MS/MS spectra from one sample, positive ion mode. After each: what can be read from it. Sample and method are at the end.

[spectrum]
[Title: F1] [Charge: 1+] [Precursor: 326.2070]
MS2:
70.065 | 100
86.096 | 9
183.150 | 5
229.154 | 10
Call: Likely formula C16H27N3O4 ([M+H]+, ion C16H28N3O4+). Estimated probability 0.99. Eluted at 1.4 min. Collision energy 50.
Ranked candidates for C16H27N3O4 [M+H]+: Pro-Ile-Pro, CCC(C)C(NC(=O)C1CCCN1)C(=O)N1CCCC1C(=O)O 0.16; Ile-Pro-Pro, CCC(C)C(N)C(=O)N1CCCC1C(=O)N1CCCC1C(=O)O 0.08; Pro-Leu-Pro, CC(C)CC(NC(=O)C1CCCN1)C(=O)N1CCCC1C(=O)O 0.07; other 0.69
Fragment ions: 229.154 = C11H21N2O3+ (C5H7NO lost); 183.150 = C10H19N2O+; 86.096 = C5H12N+; 70.065 = C4H8N+

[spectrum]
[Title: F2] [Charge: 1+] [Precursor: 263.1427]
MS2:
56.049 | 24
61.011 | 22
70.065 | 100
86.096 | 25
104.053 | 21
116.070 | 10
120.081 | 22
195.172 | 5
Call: Likely formula C11H22N2O3S ([M+H]+, ion C11H23N2O3S+). Likely class: Carboxylic acids and derivatives. Estimated probability 0.99. Eluted at 1.4 min. Collision energy 50.
Ranked candidates for C11H22N2O3S [M+H]+: methionylisoleucine, CCC(C)C(NC(=O)C(N)CCSC)C(=O)O 0.42; other 0.58
Fragment ions: 120.081 = C8H10N+; 116.070 = C5H10NO2+; 104.053 = C4H10NS+; 86.096 = C5H12N+; 70.065 = C4H8N+; 61.011 = C2H5S+; 56.049 = C3H6N+

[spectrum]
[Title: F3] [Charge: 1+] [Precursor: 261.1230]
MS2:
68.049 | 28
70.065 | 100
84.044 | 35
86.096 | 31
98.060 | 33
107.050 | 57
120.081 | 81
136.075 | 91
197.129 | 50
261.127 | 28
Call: Tentative: cyclo(tyrosyl-prolyl) (C14H16N2O3, [M+H]+), O=C1C(Cc2ccc(O)cc2)N=C(O)C2CCCN12, or a close isomer. Belongs to Organic acids and derivatives / Carboxylic acids and derivatives. Eluted at 1.4 min. Collision energy 50.
Fragment ions: 136.075 = C8H10NO+; 120.081 = C8H10N+; 107.050 = C7H7O+; 84.044 = C4H6NO+; 70.065 = C4H8N+

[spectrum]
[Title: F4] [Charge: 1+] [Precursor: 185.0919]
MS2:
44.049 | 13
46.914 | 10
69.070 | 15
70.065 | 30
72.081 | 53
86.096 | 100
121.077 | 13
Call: Ion formula C8H13N2O3+; adduct and structure open. Estimated probability 1.00. Eluted at 1.4 min. Collision energy 50.
Ranked candidates for C8H12N2O3 [M+H]+: 3-[3-(hydroxymethyl)pyrazin-2-yl]propane-1,2-diol, OCc1nccnc1CC(O)CO 0.08; 4-pyrazin-2-ylbutane-1,2,3-triol, OCC(O)C(O)Cc1cnccn1 0.04; other 0.88
Fragment ions: 121.077 = C7H9N2+ (CH2O2 + H2O lost); 86.096 = C5H12N+ (C3HNO3 lost); 72.081 = C4H10N+; 70.065 = C4H8N+; 69.070 = C5H9+; 44.049 = C2H6N+

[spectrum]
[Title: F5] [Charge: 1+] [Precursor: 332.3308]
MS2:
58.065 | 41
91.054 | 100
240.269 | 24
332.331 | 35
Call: Ion formula C23H42N+; adduct and structure open. Likely class: Benzene and substituted derivatives. Estimated probability 1.00. Eluted at 1.5 min. Collision energy 50.
Fragment ions: 332.331 = C23H42N+ (precursor); 240.269 = C16H34N+ (C7H8 lost); 91.054 = C7H7+; 58.065 = C3H8N+

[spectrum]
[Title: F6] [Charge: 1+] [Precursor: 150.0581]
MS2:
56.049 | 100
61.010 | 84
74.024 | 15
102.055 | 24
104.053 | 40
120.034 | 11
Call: [M+H]+ of Methionine (C5H11NO2S); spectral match. CSCCC(N)C(=O)O. Class: Carboxylic acids and derivatives. Eluted at 1.5 min. Collision energy 50.
Fragment ions: 104.053 = C4H10NS+ (CH2O2 lost); 102.055 = C4H8NO2+ (CH4S lost); 74.024 = C2H4NO2+ (C3H8S lost); 61.010 = C2H5S+ (C3H7NO2 lost); 56.049 = C3H6N+ (C2H6O2S lost)

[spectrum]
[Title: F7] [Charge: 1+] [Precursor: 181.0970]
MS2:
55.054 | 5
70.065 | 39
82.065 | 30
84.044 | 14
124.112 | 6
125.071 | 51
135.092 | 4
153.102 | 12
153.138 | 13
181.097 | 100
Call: Ion formula C9H13N2O2+; adduct and structure open. Estimated probability 0.99. Eluted at 1.5 min. Collision energy 50.
Fragment ions: 181.097 = C9H13N2O2+ (precursor); 153.102 = C8H13N2O+ (CO lost); 135.092 = C8H11N2+ (CH2O2 lost); 125.071 = C6H9N2O+ (C3H4O lost); 84.044 = C4H6NO+ (C5H7NO lost); 82.065 = C5H8N+ (C4H5NO2 lost); 70.065 = C4H8N+; 55.054 = C4H7+

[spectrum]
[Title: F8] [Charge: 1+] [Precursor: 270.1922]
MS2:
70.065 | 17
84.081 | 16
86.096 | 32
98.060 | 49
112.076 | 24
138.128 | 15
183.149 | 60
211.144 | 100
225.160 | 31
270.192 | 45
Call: Likely formula C12H23N5O2 ([M+H]+, ion C12H24N5O2+). Likely class: Carboxylic acids and derivatives. Estimated probability 0.96. Eluted at 1.5 min. Collision energy 50.
Ranked candidates for C12H23N5O2 [M+H]+: cyclo(L-Leu-Arg), CC(C)CC1NC(=O)C(CCCNC(=N)N)NC1=O 0.44; CCC(C)C1NC(=O)C(CCCNC(=N)N)NC1=O (in silico) 0.07; other 0.49
Fragment ions: 270.192 = C12H24N5O2+ (precursor); 211.144 = C11H19N2O2+ (CH5N3 lost); 183.149 = C10H19N2O+ (C2H5N3O lost); 138.128 = C9H16N+; 112.076 = C6H10NO+; 98.060 = C5H8NO+; 86.096 = C5H12N+; 84.081 = C5H10N+; 70.065 = C4H8N+

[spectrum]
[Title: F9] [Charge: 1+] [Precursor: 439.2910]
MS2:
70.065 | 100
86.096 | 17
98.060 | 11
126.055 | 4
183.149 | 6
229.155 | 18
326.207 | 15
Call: Likely formula C22H38N4O5 ([M+H]+, ion C22H39N4O5+). Likely class: Polypeptides. Estimated probability 0.99. Eluted at 1.5 min. Collision energy 50.
Ranked candidates for C22H38N4O5 [M+H]+: CC(C)CC(N)C(=O)N1CCCC1C(=O)N1CCCC1C(=O)NC(CC(C)C)C(=O)O 0.04; CCC(C)C(NC(=O)C1CCCN1C(=O)C1CCCN1C(=O)C(N)CC(C)C)C(=O)O (in silico) 0.04; CCC(C)C(N)C(=O)N1CCCC1C(=O)N1CCCC1C(=O)NC(C(=O)O)C(C)CC (in silico) 0.03; CCC(C)C(N)C(=O)N1CCCC1C(=O)N1CCCC1C(=O)NC(CC(C)C)C(=O)O (in silico) 0.03; other 0.86
Fragment ions: 326.207 = C16H28N3O4+; 229.155 = C11H21N2O3+; 183.149 = C10H19N2O+; 126.055 = C6H8NO2+; 98.060 = C5H8NO+; 86.096 = C5H12N+; 70.065 = C4H8N+

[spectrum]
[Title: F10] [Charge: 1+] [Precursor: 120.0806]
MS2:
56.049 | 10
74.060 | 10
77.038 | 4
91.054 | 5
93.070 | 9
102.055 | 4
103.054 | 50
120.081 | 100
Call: Ion formula C8H10N+; adduct and structure open. Estimated probability 1.00. Eluted at 1.5 min. Collision energy 50.
Fragment ions: 120.081 = C8H10N+ (precursor); 103.054 = C8H7+ (NH3 lost); 93.070 = C7H9+ (HCN lost); 91.054 = C7H7+ (CH3N lost); 77.038 = C6H5+ (C2H5N lost); 56.049 = C3H6N+ (C5H4 lost)

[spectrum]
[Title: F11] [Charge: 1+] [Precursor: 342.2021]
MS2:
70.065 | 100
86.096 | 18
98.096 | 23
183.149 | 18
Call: Likely formula C16H27N3O5 ([M+H]+, ion C16H28N3O5+). Estimated probability 0.98. Eluted at 1.5 min. Collision energy 50.
Fragment ions: 183.149 = C10H19N2O+; 98.096 = C6H12N+; 86.096 = C5H12N+; 70.065 = C4H8N+

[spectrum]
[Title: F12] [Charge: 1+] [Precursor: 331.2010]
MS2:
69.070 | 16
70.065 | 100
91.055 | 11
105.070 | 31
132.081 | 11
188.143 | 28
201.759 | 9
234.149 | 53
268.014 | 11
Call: Ion formula C19H27N2O3+; adduct and structure open. Likely class: Carboxylic acids and derivatives. Estimated probability 0.94. Eluted at 1.5 min. Collision energy 50.
Fragment ions: 234.149 = C14H20NO2+ (C5H7NO lost); 188.143 = C13H18N+; 132.081 = C9H10N+; 105.070 = C8H9+; 91.055 = C7H7+; 70.065 = C4H8N+; 69.070 = C5H9+

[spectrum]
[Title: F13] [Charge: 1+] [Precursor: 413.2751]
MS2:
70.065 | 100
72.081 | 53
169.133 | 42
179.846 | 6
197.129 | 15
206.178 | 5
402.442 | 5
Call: Likely formula C20H36N4O5 ([M+H]+, ion C20H37N4O5+). Likely class: Polypeptides. Estimated probability 0.99. Eluted at 1.5 min. Collision energy 50.
Ranked candidates for C20H36N4O5 [M+H]+: CC(C)C(NC(=O)C(NC(=O)C(NC(=O)C1CCCN1)C(C)C)C(C)C)C(=O)O (in silico) 0.20; other 0.80
Fragment ions: 197.129 = C10H17N2O2+; 169.133 = C9H17N2O+; 72.081 = C4H10N+; 70.065 = C4H8N+

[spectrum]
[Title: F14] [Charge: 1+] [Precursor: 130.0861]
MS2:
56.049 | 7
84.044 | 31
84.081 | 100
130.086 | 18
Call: Likely formula C6H11NO2 ([M+H]+, ion C6H12NO2+). Likely class: Carboxylic acids and derivatives. Estimated probability 0.99. Eluted at 1.5 min. Collision energy 50.
Ranked candidates for C6H11NO2 [M+H]+: Pipecolic acid, O=C(O)C1CCCCN1 0.35; other 0.65
Fragment ions: 130.086 = C6H12NO2+ (precursor); 84.081 = C5H10N+ (CH2O2 lost); 84.044 = C4H6NO+ (C2H6O lost); 56.049 = C3H6N+ (C3H6O2 lost)

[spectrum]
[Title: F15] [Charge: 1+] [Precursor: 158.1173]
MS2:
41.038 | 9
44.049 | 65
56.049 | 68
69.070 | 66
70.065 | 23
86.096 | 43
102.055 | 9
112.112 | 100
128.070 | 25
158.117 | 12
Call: Ion formula C8H16NO2+; adduct and structure open. Likely class: Carboxylic acids and derivatives. Estimated probability 1.00. Eluted at 1.5 min. Collision energy 50.
Fragment ions: 158.117 = C8H16NO2+ (precursor); 128.070 = C6H10NO2+ (C2H6 lost); 112.112 = C7H14N+ (CH2O2 lost); 102.055 = C4H8NO2+ (C4H8 lost); 86.096 = C5H12N+ (C3H4O2 lost); 70.065 = C4H8N+ (C4H8O2 lost); 69.070 = C5H9+ (C3H7NO2 lost); 56.049 = C3H6N+; 44.049 = C2H6N+; 41.038 = C3H5+

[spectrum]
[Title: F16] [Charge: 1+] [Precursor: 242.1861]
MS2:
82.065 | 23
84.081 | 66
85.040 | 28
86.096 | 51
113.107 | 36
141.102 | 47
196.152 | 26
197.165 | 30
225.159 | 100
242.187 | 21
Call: Likely formula C12H23N3O2 ([M+H]+, ion C12H24N3O2+). Estimated probability 0.72. Eluted at 1.5 min. Collision energy 50.
Ranked candidates for C12H23N3O2 [M+H]+: 3-(4-aminobutyl)-6-(2-methylpropyl)piperazine-2,5-dione, CC(C)CC1NC(=O)C(CCCCN)NC1=O 0.34; 3-(4-aminobutyl)-6-[(2S)-butan-2-yl]piperazine-2,5-dione, CCC(C)C1NC(=O)C(CCCCN)NC1=O (in silico) 0.12; other 0.54
Fragment ions: 242.187 = C12H24N3O2+ (precursor); 225.159 = C12H21N2O2+ (NH3 lost); 197.165 = C11H21N2O+ (CH3NO lost); 141.102 = C7H13N2O+; 113.107 = C6H13N2+; 86.096 = C5H12N+; 85.040 = C3H5N2O+; 84.081 = C5H10N+; 82.065 = C5H8N+

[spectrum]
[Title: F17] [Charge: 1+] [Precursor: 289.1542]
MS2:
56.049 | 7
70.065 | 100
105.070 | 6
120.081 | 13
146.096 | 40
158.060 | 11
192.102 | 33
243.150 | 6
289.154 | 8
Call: Likely formula C16H20N2O3 ([M+H]+, ion C16H21N2O3+). Likely class: Carboxylic acids and derivatives. Estimated probability 0.94. Eluted at 1.5 min. Collision energy 50.
Fragment ions: 289.154 = C16H21N2O3+ (precursor); 192.102 = C11H14NO2+ (C5H7NO lost); 158.060 = C10H8NO+; 146.096 = C10H12N+; 120.081 = C8H10N+; 105.070 = C8H9+; 70.065 = C4H8N+; 56.049 = C3H6N+

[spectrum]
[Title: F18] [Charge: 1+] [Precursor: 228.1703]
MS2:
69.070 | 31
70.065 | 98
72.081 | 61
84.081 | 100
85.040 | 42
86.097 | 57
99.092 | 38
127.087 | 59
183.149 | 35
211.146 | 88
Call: Ion formula C11H22N3O2+; adduct and structure open. Estimated probability 0.99. Eluted at 1.5 min. Collision energy 50.
Ranked candidates for C11H21N3O2 [M+H]+: CC(C)CC1NC(=O)C(CCCN)NC1=O (in silico) 0.07; 3-(4-aminobutyl)-6-propan-2-ylpiperazine-2,5-dione, CC(C)C1NC(=O)C(CCCCN)NC1=O (in silico) 0.04; other 0.89
Fragment ions: 183.149 = C10H19N2O+ (CH3NO lost); 127.087 = C6H11N2O+; 99.092 = C5H11N2+; 86.097 = C5H12N+; 85.040 = C3H5N2O+; 84.081 = C5H10N+; 72.081 = C4H10N+; 70.065 = C4H8N+; 69.070 = C5H9+

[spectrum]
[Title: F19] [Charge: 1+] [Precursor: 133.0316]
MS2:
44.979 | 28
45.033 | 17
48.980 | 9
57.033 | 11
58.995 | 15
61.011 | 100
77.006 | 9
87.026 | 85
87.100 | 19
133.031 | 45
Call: Ion formula C5H9O2S+; adduct and structure open. Estimated probability 1.00. Eluted at 1.5 min. Collision energy 50.
Fragment ions: 133.031 = C5H9O2S+ (precursor); 87.026 = C4H7S+ (CH2O2 lost); 77.006 = C2H5OS+ (C3H4O lost); 61.011 = C2H5S+ (C3H4O2 lost); 58.995 = C2H3S+ (C3H6O2 lost); 57.033 = C3H5O+ (C2H4OS lost); 45.033 = C2H5O+ (C3H4OS lost); 44.979 = CHS+ (C4H8O2 lost)

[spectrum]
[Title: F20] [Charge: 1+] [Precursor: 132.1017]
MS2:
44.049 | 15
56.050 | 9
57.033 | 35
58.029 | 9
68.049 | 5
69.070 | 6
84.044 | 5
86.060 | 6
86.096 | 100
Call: Ion formula C6H14NO2+; adduct and structure open. Likely class: Carboxylic acids and derivatives. Estimated probability 1.00. Eluted at 1.5 min. Collision energy 50.
Fragment ions: 86.096 = C5H12N+ (CH2O2 lost); 86.060 = C4H8NO+ (C2H6O lost); 84.044 = C4H6NO+ (C2H8O lost); 69.070 = C5H9+ (CH5NO2 lost); 68.049 = C4H6N+ (C2H8O2 lost); 58.029 = C2H4NO+ (C4H10O lost); 57.033 = C3H5O+ (C3H9NO lost); 56.050 = C3H6N+ (C3H8O2 lost); 44.049 = C2H6N+ (C4H8O2 lost)

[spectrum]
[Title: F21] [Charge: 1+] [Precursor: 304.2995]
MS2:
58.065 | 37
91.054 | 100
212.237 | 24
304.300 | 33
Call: [M]+ of C21H38N: Benzododecinium, CCCCCCCCCCCC[N+](C)(C)Cc1ccccc1, or an isomer much like it. Likely class: Benzene and substituted derivatives. Estimated probability 0.97. Eluted at 1.5 min. Collision energy 50.
Ranked candidates for C21H38N [M]+: Benzododecinium, CCCCCCCCCCCC[N+](C)(C)Cc1ccccc1 0.97; other 0.03
Fragment ions: 304.300 = C21H38N+ (precursor); 212.237 = C14H30N+ (C7H8 lost); 91.054 = C7H7+; 58.065 = C3H8N+

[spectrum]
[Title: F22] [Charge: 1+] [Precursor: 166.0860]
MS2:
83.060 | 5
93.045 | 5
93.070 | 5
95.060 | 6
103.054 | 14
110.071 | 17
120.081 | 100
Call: Ion formula C9H12NO2+; adduct and structure open. Likely class: Carboxylic acids and derivatives. May be an in-source fragment. Estimated probability 1.00. Eluted at 1.5 min. Collision energy 50.
Fragment ions: 120.081 = C8H10N+ (CH2O2 lost); 103.054 = C8H7+ (CH5NO2 lost); 93.070 = C7H9+ (C2H3NO2 lost)

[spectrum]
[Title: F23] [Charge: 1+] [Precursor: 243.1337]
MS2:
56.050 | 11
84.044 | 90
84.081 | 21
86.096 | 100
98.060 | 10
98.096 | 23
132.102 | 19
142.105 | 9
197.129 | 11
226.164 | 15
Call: Ion formula C11H19N2O4+; adduct and structure open. Likely class: Carboxylic acids and derivatives. Estimated probability 1.00. Eluted at 1.5 min. Collision energy 50.
Fragment ions: 197.129 = C10H17N2O2+ (CH2O2 lost); 132.102 = C6H14NO2+; 98.096 = C6H12N+; 98.060 = C5H8NO+; 86.096 = C5H12N+; 84.081 = C5H10N+; 84.044 = C4H6NO+; 56.050 = C3H6N+

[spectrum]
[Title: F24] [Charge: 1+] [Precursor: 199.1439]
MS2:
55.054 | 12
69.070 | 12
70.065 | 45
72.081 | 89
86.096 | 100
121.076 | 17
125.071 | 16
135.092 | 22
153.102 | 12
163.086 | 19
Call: Ion formula C10H19N2O2+; adduct and structure open. Estimated probability 1.00. Eluted at 1.5 min. Collision energy 50.
Ranked candidates for C10H18N2O2 [M+H]+: 3,6-Diisopropylpiperazine-2,5-dione, CC(C)C1NC(=O)C(C(C)C)NC1=O 0.22; 3-propan-2-yl-6-propylpiperazine-2,5-dione, CCCC1NC(=O)C(C(C)C)NC1=O 0.14; other 0.64
Fragment ions: 153.102 = C8H13N2O+ (C2H6O lost); 135.092 = C8H11N2+ (C2H8O2 lost); 125.071 = C6H9N2O+ (C4H10O lost); 121.076 = C7H9N2+ (C3H10O2 lost); 86.096 = C5H12N+; 72.081 = C4H10N+; 70.065 = C4H8N+; 69.070 = C5H9+; 55.054 = C4H7+

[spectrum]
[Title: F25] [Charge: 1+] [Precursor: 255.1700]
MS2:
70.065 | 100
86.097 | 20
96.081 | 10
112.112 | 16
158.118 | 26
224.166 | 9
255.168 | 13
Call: Likely formula C13H22N2O3 ([M+H]+, ion C13H23N2O3+). Likely class: Carboxylic acids and derivatives. Estimated probability 0.76. Eluted at 1.5 min. Collision energy 50.
Fragment ions: 255.168 = C13H23N2O3+ (precursor); 158.118 = C8H16NO2+ (C5H7NO lost); 112.112 = C7H14N+; 96.081 = C6H10N+; 86.097 = C5H12N+; 70.065 = C4H8N+

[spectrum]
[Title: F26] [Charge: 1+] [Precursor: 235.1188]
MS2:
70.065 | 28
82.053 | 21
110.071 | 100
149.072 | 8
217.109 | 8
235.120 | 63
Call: [M+H]+ of Cyclo(his-pro) (C11H14N4O2); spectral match. O=C1NC(Cc2cnc[nH]2)C(=O)N2CCCC12. Belongs to Carboxylic acids and derivatives. Eluted at 1.5 min. Collision energy 50.
Fragment ions: 235.120 = C11H15N4O2+ (precursor); 217.109 = C11H13N4O+ (H2O lost); 110.071 = C5H8N3+ histidine immonium; 70.065 = C4H8N+ pyrrolinium (proline/pyrrolidine immonium)

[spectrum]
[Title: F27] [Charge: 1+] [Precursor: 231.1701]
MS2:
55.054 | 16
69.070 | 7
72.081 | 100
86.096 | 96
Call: ValylIsoleucine, C11H22N2O3, [M+H]+, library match (level 2). SMILES CCC(C)C(NC(=O)C(N)C(C)C)C(=O)O The spectrum does not separate it from Leucylvaline (CC(C)CC(N)C(=O)NC(C(=O)O)C(C)C). Belongs to Organic acids and derivatives > Carboxylic acids and derivatives. Eluted at 1.5 min. Collision energy 50.
Fragment ions: 86.096 = C5H12N+; 72.081 = C4H10N+; 55.054 = C4H7+

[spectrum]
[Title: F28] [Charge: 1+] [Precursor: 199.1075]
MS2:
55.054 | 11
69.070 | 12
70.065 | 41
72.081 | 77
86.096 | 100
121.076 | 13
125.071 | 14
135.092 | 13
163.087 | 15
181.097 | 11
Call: Likely formula C9H14N2O3 ([M+H]+, ion C9H15N2O3+). Estimated probability 0.87. Eluted at 1.5 min. Collision energy 50.
Fragment ions: 181.097 = C9H13N2O2+ (H2O lost); 163.087 = C9H11N2O+ (2 H2O lost); 135.092 = C8H11N2+ (CH2O2 + H2O lost); 125.071 = C6H9N2O+ (C3H6O2 lost); 121.076 = C7H9N2+ (C2H6O3 lost); 86.096 = C5H12N+; 72.081 = C4H10N+; 70.065 = C4H8N+; 69.070 = C5H9+; 55.054 = C4H7+

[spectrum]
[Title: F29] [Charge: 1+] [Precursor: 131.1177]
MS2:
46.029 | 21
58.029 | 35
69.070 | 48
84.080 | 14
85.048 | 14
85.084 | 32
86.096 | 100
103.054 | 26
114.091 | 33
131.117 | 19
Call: Likely formula C6H14N2O ([M+H]+, ion C6H15N2O+). Likely class: Carboxylic acids and derivatives. Estimated probability 0.97. Eluted at 1.5 min. Collision energy 50.
Ranked candidates for C6H14N2O [M+H]+: N-(5-aminopentyl)formamide, NCCCCCNC=O 0.45; other 0.55
Fragment ions: 131.117 = C6H15N2O+ (precursor); 114.091 = C6H12NO+ (NH3 lost); 86.096 = C5H12N+ (CH3NO lost); 84.080 = C5H10N+ (CH5NO lost); 69.070 = C5H9+ (CH6N2O lost); 58.029 = C2H4NO+ (C4H11N lost); 46.029 = CH4NO+ (C5H11N lost)

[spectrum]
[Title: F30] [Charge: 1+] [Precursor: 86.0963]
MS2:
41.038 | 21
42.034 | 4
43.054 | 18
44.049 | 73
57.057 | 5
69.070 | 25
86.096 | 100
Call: Ion formula C5H12N+; adduct and structure open. Estimated probability 1.00. Eluted at 1.5 min. Collision energy 50.
Fragment ions: 86.096 = C5H12N+ (precursor); 69.070 = C5H9+ (NH3 lost); 44.049 = C2H6N+ (C3H6 lost); 43.054 = C3H7+ (C2H5N lost); 42.034 = C2H4N+ (C3H8 lost); 41.038 = C3H5+ (C2H7N lost)

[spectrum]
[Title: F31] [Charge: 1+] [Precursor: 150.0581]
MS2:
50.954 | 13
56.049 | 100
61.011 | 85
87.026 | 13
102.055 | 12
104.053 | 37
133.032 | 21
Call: Neutral formula C5H11NO2S ([M+H]+); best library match Methionine, SMILES CSCCC(N)C(=O)O. Compound class: Organic acids and derivatives / Carboxylic acids and derivatives. Eluted at 1.5 min. Collision energy 50.
Fragment ions: 133.032 = C5H9O2S+ (NH3 lost); 104.053 = C4H10NS+ (CH2O2 lost); 102.055 = C4H8NO2+ (CH4S lost); 87.026 = C4H7S+ (CH5NO2 lost); 61.011 = C2H5S+ (C3H7NO2 lost); 56.049 = C3H6N+ (C2H6O2S lost)

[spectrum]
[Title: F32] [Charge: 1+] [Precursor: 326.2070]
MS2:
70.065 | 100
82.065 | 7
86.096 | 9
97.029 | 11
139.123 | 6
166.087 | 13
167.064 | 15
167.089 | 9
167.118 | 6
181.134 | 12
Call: Likely formula C16H27N3O4 ([M+H]+, ion C16H28N3O4+). Estimated probability 0.98. Eluted at 1.5 min. Collision energy 50.
Fragment ions: 181.134 = C10H17N2O+; 167.118 = C9H15N2O+; 166.087 = C9H12NO2+; 139.123 = C8H15N2+; 97.029 = C5H5O2+; 86.096 = C5H12N+; 82.065 = C5H8N+; 70.065 = C4H8N+

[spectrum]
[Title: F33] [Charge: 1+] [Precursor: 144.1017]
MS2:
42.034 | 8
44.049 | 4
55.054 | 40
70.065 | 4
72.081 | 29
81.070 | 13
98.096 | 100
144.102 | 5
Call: Ion formula C7H14NO2+; adduct and structure open. Estimated probability 1.00. Eluted at 1.5 min. Collision energy 50.
Fragment ions: 144.102 = C7H14NO2+ (precursor); 98.096 = C6H12N+ (CH2O2 lost); 81.070 = C6H9+ (CH5NO2 lost); 72.081 = C4H10N+ (C3H4O2 lost); 70.065 = C4H8N+ (C3H6O2 lost); 55.054 = C4H7+ (C3H7NO2 lost); 44.049 = C2H6N+; 42.034 = C2H4N+

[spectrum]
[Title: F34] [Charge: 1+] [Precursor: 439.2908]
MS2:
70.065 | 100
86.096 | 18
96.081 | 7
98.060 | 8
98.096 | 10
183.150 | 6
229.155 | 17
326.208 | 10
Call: Likely formula C22H38N4O5 ([M+H]+, ion C22H39N4O5+). Likely class: Polypeptides. Estimated probability 0.97. Eluted at 1.5 min. Collision energy 50.
Ranked candidates for C22H38N4O5 [M+H]+: CC(C)CC(N)C(=O)N1CCCC1C(=O)N1CCCC1C(=O)NC(CC(C)C)C(=O)O 0.04; CCC(C)C(NC(=O)C1CCCN1C(=O)C1CCCN1C(=O)C(N)CC(C)C)C(=O)O (in silico) 0.04; CCC(C)C(N)C(=O)N1CCCC1C(=O)N1CCCC1C(=O)NC(C(=O)O)C(C)CC (in silico) 0.03; CCC(C)C(N)C(=O)N1CCCC1C(=O)N1CCCC1C(=O)NC(CC(C)C)C(=O)O (in silico) 0.03; other 0.86
Fragment ions: 326.208 = C16H28N3O4+; 229.155 = C11H21N2O3+; 183.150 = C10H19N2O+; 98.096 = C6H12N+; 98.060 = C5H8NO+; 96.081 = C6H10N+; 86.096 = C5H12N+; 70.065 = C4H8N+

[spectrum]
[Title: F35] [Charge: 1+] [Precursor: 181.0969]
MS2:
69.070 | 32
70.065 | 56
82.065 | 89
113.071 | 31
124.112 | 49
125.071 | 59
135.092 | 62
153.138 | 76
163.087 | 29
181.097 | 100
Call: Ion formula C9H13N2O2+; adduct and structure open. Estimated probability 0.97. Eluted at 1.6 min. Collision energy 50.
Fragment ions: 181.097 = C9H13N2O2+ (precursor); 163.087 = C9H11N2O+ (H2O lost); 135.092 = C8H11N2+ (CH2O2 lost); 125.071 = C6H9N2O+ (C3H4O lost); 113.071 = C5H9N2O+ (C4H4O lost); 82.065 = C5H8N+ (C4H5NO2 lost); 70.065 = C4H8N+; 69.070 = C5H9+

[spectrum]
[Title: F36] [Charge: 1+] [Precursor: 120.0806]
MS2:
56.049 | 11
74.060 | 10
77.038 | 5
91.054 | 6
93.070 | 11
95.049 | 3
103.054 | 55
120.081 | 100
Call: Ion formula C8H10N+; adduct and structure open. May be an in-source fragment. Estimated probability 1.00. Eluted at 1.6 min. Collision energy 50.
Fragment ions: 120.081 = C8H10N+ (precursor); 103.054 = C8H7+ (NH3 lost); 93.070 = C7H9+ (HCN lost); 91.054 = C7H7+ (CH3N lost); 77.038 = C6H5+ (C2H5N lost); 56.049 = C3H6N+ (C5H4 lost)

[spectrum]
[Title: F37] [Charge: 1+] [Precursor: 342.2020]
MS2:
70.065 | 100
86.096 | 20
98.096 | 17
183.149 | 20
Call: Likely formula C16H27N3O5 ([M+H]+, ion C16H28N3O5+). Estimated probability 0.98. Eluted at 1.6 min. Collision energy 50.
Fragment ions: 183.149 = C10H19N2O+; 98.096 = C6H12N+; 86.096 = C5H12N+; 70.065 = C4H8N+

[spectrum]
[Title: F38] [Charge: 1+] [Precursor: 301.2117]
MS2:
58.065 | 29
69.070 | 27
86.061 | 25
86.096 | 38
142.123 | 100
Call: Likely formula C15H28N2O4 ([M+H]+, ion C15H29N2O4+). Likely class: Carboxylic acids and derivatives. Estimated probability 0.92. Eluted at 1.6 min. Collision energy 50.
Fragment ions: 142.123 = C8H16NO+; 86.096 = C5H12N+; 86.061 = C4H8NO+; 69.070 = C5H9+; 58.065 = C3H8N+

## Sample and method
Source: Escherichia coli
Instrument: Thermo Orbitrap Exploris 240
Time: 0 h
Material: culture supernatant
Strain: clinical isolate
Dose: 4x MIC
Dataset: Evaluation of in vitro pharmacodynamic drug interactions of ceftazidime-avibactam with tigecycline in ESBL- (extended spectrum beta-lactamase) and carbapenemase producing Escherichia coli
